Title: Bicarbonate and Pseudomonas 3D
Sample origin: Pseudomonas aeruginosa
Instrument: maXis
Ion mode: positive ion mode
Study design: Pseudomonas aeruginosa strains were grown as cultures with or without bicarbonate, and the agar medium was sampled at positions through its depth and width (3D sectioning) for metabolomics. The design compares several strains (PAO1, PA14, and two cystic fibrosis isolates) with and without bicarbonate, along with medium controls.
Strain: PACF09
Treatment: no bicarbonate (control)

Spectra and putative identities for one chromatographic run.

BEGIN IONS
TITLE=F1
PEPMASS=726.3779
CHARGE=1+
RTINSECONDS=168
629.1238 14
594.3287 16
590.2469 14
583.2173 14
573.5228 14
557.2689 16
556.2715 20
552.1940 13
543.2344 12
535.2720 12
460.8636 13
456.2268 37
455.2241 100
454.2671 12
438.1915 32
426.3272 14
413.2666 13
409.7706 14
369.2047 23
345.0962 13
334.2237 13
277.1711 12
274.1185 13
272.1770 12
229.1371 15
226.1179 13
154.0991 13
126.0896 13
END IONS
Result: Level 4: C40H48FN7O5 | [M+H]+.
Peak formulas, by exact mass: 154.0991 C4H13FN3O2+ | 229.1371 C16H18F+ | 426.3272 C27H41FN3+ | 583.2173 C32H30FN5O5+•

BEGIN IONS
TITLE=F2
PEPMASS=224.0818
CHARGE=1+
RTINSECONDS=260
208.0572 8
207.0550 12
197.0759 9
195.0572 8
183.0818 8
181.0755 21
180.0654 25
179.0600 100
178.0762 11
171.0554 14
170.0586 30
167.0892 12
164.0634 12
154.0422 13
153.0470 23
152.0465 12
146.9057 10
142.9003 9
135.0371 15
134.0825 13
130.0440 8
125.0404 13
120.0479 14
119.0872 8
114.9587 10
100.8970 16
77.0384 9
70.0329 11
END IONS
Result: Ion C13H10N3O+, likely [M+H]+ of C13H9N3O; structure open. (p = 0.98).
Peak formulas, by exact mass: 77.0384 C6H5+ | 154.0422 C11H6O+• | 170.0586 C11H8NO+ loss of C2H2N2 | 171.0554 C10H7N2O+ loss of C3H3N | 179.0600 C12H7N2+ loss of CH3NO | 181.0755 C12H9N2+ loss of HNCO | 207.0550 C13H7N2O+ loss of NH3
Chance of each structure for C13H9N3O [M+H]+: phenazine-1-carboxamide, NC(=O)c1cccc2nc3ccccc3nc12, p=43% | something else, p=57%

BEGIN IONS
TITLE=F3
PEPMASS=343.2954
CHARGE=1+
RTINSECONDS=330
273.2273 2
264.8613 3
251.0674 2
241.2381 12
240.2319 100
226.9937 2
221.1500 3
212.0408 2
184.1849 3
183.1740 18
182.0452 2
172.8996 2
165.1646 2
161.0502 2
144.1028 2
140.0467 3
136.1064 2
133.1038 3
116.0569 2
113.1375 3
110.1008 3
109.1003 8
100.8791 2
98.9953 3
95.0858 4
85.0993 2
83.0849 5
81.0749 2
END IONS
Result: Level 3: C19H38N2O3 | [M+H]+ | Lauramidopropyl betaine or isomer | CCCCCCCCCCCC(=O)NCCC[N+](C)(C)CC(=O)[O-] Chain isomers are possible. (Organic acids and derivatives / Carboxylic acids and derivatives).
Peak formulas, by exact mass: 83.0849 C6H11+ | 95.0858 C7H11+ | 109.1003 C8H13+ | 183.1740 C12H23O+ | 240.2319 C15H30NO+

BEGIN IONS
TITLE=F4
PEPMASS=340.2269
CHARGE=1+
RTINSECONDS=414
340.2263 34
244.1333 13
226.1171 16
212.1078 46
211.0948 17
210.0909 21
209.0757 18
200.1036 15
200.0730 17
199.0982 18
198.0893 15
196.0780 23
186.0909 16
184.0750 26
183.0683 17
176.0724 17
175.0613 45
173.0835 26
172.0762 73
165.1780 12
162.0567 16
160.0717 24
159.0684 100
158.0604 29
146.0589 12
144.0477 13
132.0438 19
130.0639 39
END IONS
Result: Ion C22H30NO2+, likely [M+H]+ of C22H29NO2; structure open. Likely class: Quinolines and derivatives. (p = 0.88).
Peak formulas, by exact mass: 130.0639 C9H8N+ | 132.0438 C8H6NO+ | 146.0589 C9H8NO+ | 158.0604 C10H8NO+ | 159.0684 C10H9NO+• | 172.0762 C11H10NO+ | 173.0835 C11H11NO+• | 175.0613 C10H9NO2+• | 183.0683 C12H9NO+• | 184.0750 C12H10NO+ | 186.0909 C12H12NO+ | 199.0982 C13H13NO+• | 210.0909 C14H12NO+ | 212.1078 C14H14NO+ | 244.1333 C15H18NO2+ loss of C7H12 | 340.2263 C22H30NO2+ precursor
Chance of each structure for C22H29NO2 [M+H]+: CCCCCC=CCC=CCCCc1cc(O)c2ccccc2[n+]1[O-] (in silico), p=11% | something else, p=89%

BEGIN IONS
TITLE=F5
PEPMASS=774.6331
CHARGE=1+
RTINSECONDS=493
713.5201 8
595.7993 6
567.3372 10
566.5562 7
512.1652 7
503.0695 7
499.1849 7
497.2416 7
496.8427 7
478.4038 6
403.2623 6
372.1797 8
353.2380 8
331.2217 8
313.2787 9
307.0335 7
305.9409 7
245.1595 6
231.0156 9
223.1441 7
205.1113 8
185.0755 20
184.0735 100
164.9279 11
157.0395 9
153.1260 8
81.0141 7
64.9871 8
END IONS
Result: [M+H]+ of PC O-36:1, C44H88NO7P (rule-based lipid annotation). Sum composition; the individual chains are not resolved.
Peak formulas, by exact mass: 64.9871 HO4+ | 153.1260 C10H17O+ | 184.0735 C5H15NO4P+ | 223.1441 C10H24O3P+ | 478.4038 C26H57NO4P+

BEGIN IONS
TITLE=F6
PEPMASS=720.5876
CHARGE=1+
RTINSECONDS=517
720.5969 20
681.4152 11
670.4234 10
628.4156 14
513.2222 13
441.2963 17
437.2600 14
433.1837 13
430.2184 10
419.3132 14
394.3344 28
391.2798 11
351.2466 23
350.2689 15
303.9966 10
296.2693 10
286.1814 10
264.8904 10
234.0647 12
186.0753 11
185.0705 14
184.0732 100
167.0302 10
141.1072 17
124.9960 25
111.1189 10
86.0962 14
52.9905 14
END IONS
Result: Level 3: PC O-32:0 | C40H82NO7P | [M+H]+.
Peak formulas, by exact mass: 86.0962 C5H12N+ | 184.0732 C5H15NO4P+ | 286.1814 C18H24NO2+ | 350.2689 C21H36NO3+ | 441.2963 C21H46O7P+ | 720.5969 C40H83NO7P+ precursor

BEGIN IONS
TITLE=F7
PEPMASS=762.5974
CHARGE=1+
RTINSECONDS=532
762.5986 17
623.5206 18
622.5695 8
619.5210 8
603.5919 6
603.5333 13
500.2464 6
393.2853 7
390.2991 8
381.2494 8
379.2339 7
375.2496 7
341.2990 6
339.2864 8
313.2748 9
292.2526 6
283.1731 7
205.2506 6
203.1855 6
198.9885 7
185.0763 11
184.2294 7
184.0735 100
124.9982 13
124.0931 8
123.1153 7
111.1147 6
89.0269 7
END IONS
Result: Level 3: PC 34:0 | C42H84NO8P | [M+H]+.
Peak formulas, by exact mass: 184.0735 C5H15NO4P+ | 313.2748 C19H37O3+ | 339.2864 C21H39O3+ | 375.2496 C23H35O4+ | 390.2991 C24H40NO3+ | 603.5333 C39H71O4+ | 619.5210 C39H72O3P+ | 762.5986 C42H85NO8P+ precursor

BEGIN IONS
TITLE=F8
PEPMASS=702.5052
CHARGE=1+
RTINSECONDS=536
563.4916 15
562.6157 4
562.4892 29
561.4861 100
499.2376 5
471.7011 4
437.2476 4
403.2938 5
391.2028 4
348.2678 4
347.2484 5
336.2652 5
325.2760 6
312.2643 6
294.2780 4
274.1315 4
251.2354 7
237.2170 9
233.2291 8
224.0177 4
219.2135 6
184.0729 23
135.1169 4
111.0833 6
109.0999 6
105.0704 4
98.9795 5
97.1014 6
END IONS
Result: The ion is C38H73NO8P+. Likely class: Glycerophospholipids. (p = 0.99).
Peak formulas, by exact mass: 97.1014 C7H13+ | 105.0704 C8H9+ | 109.0999 C8H13+ | 135.1169 C10H15+ | 184.0729 C5H15NO4P+ | 251.2354 C17H31O+ | 294.2780 C19H36NO+ | 336.2652 C17H39NO3P+ | 403.2938 C22H44O4P+ | 561.4861 C36H65O4+
